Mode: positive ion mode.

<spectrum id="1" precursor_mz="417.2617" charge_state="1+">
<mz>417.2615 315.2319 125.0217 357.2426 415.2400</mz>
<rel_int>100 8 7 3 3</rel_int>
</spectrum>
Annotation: Composition C23H38NaO5+; not identified further. Estimated probability 0.97. Elutes at 7.0 min.
Peak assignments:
417.2615: precursor
357.2426: C21H34NaO3+
315.2319: C19H32NaO2+
125.0217: C4H6NaO3+
Structure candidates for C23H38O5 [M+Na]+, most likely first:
7% krempfielin J, C=C1CCC(C(C)C)C2C1C1CC(C)(O)C(OC)CCC(C)(OC(C)=O)C2O1
5% COC1CCC2(C)OCC(C)C3CC(C)C(OC(C)=O)C4C(CC1C)OC2C34
88% something else

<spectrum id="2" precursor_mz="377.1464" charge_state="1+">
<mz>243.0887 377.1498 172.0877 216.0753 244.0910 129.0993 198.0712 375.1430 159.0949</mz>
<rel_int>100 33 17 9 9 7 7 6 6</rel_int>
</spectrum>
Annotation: Best structure, with high confidence: Riboflavin, Cc1cc2nc3c(=O)[nH]c(=O)nc-3n(CC(O)C(O)C(O)CO)c2cc1C (C17H20N4O6, [M+H]+). Estimated probability 0.94. Elutes at 3.3 min.
Peak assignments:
243.0887: C12H11N4O2+
172.0877: C10H10N3+
Structure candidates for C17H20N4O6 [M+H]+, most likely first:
94% Riboflavin, Cc1cc2nc3c(=O)[nH]c(=O)nc-3n(CC(O)C(O)C(O)CO)c2cc1C
6% something else

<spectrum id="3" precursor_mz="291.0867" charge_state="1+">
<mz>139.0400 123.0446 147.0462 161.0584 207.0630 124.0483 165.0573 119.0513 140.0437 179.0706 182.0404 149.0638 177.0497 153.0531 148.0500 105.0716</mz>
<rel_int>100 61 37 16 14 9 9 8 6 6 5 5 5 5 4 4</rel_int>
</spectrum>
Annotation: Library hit: epicatechin; C15H14O6; [M+H]+; c1(O)ccc(C2Oc3cc(O)cc(O)c3CC2O)cc1O. The spectrum does not separate it from 3`,4,4`,5,7-Pentahydroxyflavan (Oc1cc(O)c2c(c1)OC(c1ccc(O)c(O)c1)CC2O). Elutes at 3.1 min.
Peak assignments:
179.0706: C10H11O3+
139.0400: C7H7O3+
123.0446: C7H7O2+

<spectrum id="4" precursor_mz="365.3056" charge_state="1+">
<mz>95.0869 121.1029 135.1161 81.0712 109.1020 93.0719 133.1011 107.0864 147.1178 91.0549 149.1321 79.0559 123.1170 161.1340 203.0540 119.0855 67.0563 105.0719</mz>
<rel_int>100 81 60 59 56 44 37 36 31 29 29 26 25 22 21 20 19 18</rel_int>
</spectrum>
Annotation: Composition C23H41O3+; not identified further. This ion alone may not settle the call. Estimated probability 0.93. Elutes at 8.5 min.
Peak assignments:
161.1340: C12H17+
147.1178: C11H15+
133.1011: C10H13+
123.1170: C9H15+
119.0855: C9H11+
109.1020: C8H13+
107.0864: C8H11+
95.0869: C7H11+
91.0549: C7H7+
81.0712: C6H9+

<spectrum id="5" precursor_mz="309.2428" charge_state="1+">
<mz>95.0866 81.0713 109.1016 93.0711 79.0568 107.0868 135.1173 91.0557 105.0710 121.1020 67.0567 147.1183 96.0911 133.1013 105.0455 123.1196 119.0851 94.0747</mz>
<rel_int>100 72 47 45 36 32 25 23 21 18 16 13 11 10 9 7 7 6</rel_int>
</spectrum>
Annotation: Composition C19H33O3+; not identified further. Estimated probability 1.00. Elutes at 7.0 min.
Peak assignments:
147.1183: C11H15+
135.1173: C10H15+
133.1013: C10H13+
121.1020: C9H13+
109.1016: C8H13+
107.0868: C8H11+
105.0710: C8H9+
95.0866: C7H11+
93.0711: C7H9+
91.0557: C7H7+
Structure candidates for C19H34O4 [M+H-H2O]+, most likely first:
11% Avocadyne Acetate, C#CCCCCCCCCCCCC(O)CC(O)COC(C)=O
89% something else

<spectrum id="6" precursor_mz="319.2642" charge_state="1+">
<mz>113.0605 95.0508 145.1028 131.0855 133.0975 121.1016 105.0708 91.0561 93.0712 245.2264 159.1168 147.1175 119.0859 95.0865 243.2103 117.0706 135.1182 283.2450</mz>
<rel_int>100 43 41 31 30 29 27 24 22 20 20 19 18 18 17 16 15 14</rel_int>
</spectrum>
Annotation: Composition C21H35O2+; not identified further. Estimated probability 0.99. Elutes at 7.8 min.
Peak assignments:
159.1168: C12H15+
147.1175: C11H15+
145.1028: C11H13+
135.1182: C10H15+
131.0855: C10H11+
121.1016: C9H13+
119.0859: C9H11+
117.0706: C9H9+
113.0605: C6H9O2+
105.0708: C8H9+
95.0865: C7H11+
93.0712: C7H9+

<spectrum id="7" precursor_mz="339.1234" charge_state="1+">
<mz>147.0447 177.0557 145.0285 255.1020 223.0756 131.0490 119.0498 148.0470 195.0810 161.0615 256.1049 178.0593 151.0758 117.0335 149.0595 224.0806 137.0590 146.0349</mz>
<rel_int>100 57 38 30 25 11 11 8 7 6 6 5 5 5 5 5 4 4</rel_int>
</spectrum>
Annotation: Putatively Demethoxycurcumin (C20H18O5, [M+H]+): COc1cc(C=CC(=O)CC(=O)C=Cc2ccc(O)cc2)ccc1O. Elutes at 6.0 min.
Peak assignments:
255.1020: C16H15O3+
223.0756: C15H11O2+
195.0810: C14H11O+
177.0557: C10H9O3+ feruloyl acylium
161.0615: C10H9O2+
151.0758: C9H11O2+
149.0595: C9H9O2+
147.0447: C9H7O2+ coumaroyl acylium
145.0285: C9H5O2+
131.0490: C9H7O+
119.0498: C8H7O+
117.0335: C8H5O+

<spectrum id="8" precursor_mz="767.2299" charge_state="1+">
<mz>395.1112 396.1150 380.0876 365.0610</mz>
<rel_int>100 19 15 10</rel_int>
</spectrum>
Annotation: Composition C40H40NaO14+; not identified further. Estimated probability 1.00. Elutes at 6.1 min.
Peak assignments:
395.1112: C20H20NaO7+
380.0876: C19H17NaO7+•

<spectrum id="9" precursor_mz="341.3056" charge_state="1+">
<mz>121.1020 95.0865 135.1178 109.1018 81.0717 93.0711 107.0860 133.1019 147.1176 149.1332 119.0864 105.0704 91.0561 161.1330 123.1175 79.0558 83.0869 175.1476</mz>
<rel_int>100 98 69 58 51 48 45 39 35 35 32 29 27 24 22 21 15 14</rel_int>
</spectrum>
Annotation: Composition C21H41O3+; not identified further. Estimated probability 1.00. Elutes at 7.9 min.
Peak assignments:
161.1330: C12H17+
149.1332: C11H17+
147.1176: C11H15+
135.1178: C10H15+
133.1019: C10H13+
123.1175: C9H15+
121.1020: C9H13+
119.0864: C9H11+
109.1018: C8H13+
107.0860: C8H11+
105.0704: C8H9+
95.0865: C7H11+
93.0711: C7H9+
83.0869: C6H11+

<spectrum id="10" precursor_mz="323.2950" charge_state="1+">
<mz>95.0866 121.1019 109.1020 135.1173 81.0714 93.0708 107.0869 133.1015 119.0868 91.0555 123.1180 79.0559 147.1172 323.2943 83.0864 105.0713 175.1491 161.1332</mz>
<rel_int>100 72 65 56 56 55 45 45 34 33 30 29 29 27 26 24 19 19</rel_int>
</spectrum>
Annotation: Composition C21H39O2+; not identified further. Estimated probability 0.97. Elutes at 7.9 min.
Peak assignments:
323.2943: precursor
175.1491: C13H19+
161.1332: C12H17+
147.1172: C11H15+
135.1173: C10H15+
133.1015: C10H13+
123.1180: C9H15+
121.1019: C9H13+
119.0868: C9H11+
109.1020: C8H13+
107.0869: C8H11+
105.0713: C8H9+
95.0866: C7H11+
93.0708: C7H9+
91.0555: C7H7+
83.0864: C6H11+

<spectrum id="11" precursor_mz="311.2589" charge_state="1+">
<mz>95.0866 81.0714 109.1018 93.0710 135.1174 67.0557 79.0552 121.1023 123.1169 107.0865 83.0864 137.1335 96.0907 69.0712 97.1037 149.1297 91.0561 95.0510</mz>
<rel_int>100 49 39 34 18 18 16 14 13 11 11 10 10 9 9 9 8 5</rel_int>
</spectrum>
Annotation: Composition C19H35O3+; not identified further. Class: Fatty Acyls. Estimated probability 1.00. Elutes at 7.7 min.
Peak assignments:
137.1335: C10H17+
135.1174: C10H15+
123.1169: C9H15+
121.1023: C9H13+
109.1018: C8H13+
107.0865: C8H11+
95.0866: C7H11+
93.0710: C7H9+
83.0864: C6H11+
79.0552: C6H7+
69.0712: C5H9+

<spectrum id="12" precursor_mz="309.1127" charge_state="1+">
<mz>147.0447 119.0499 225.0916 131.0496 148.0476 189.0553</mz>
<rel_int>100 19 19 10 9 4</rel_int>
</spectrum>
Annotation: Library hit: Bisdemethoxycurcumin; C19H16O4; [M+H]+; O=C(C=Cc1ccc(O)cc1)CC(=O)C=Cc1ccc(O)cc1. Ambiguous: 5-hydroxy-1,7-bis(4-hydroxyphenyl)hepta-1,4,6-trien-3-one (O=C(C=Cc1ccc(O)cc1)C=C(O)C=Cc1ccc(O)cc1) fits too. Elutes at 6.0 min.
Peak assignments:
225.0916: C15H13O2+
189.0553: C11H9O3+
147.0447: C9H7O2+
131.0496: C9H7O+
119.0499: C8H7O+

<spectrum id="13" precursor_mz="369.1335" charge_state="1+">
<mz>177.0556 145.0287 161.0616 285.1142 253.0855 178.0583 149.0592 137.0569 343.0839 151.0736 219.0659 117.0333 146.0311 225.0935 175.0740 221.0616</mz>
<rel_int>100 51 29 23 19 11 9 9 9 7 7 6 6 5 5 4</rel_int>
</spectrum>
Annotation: Level 2: curcumin | C21H20O6 | [M+H]+ | COc1cc(C=CC(=O)CC(=O)C=Cc2ccc(O)c(OC)c2)ccc1O Could also be COc1cc(C=CC(=O)C=C(O)C=Cc2ccc(O)c(OC)c2)ccc1O. Elutes at 6.1 min.
Peak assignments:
285.1142: C17H17O4+
219.0659: C12H11O4+
177.0556: C10H9O3+
145.0287: C9H5O2+
117.0333: C8H5O+

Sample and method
Source given for the study: food metagenome
Acquired on: maXis
Material: food
Extract: ethanol-water
Method: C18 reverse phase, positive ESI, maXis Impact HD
Study: GFOP - Food - Plate1-26;28
Keywords: Food, Global FoodOmics, GFOP, Beverage
Accession: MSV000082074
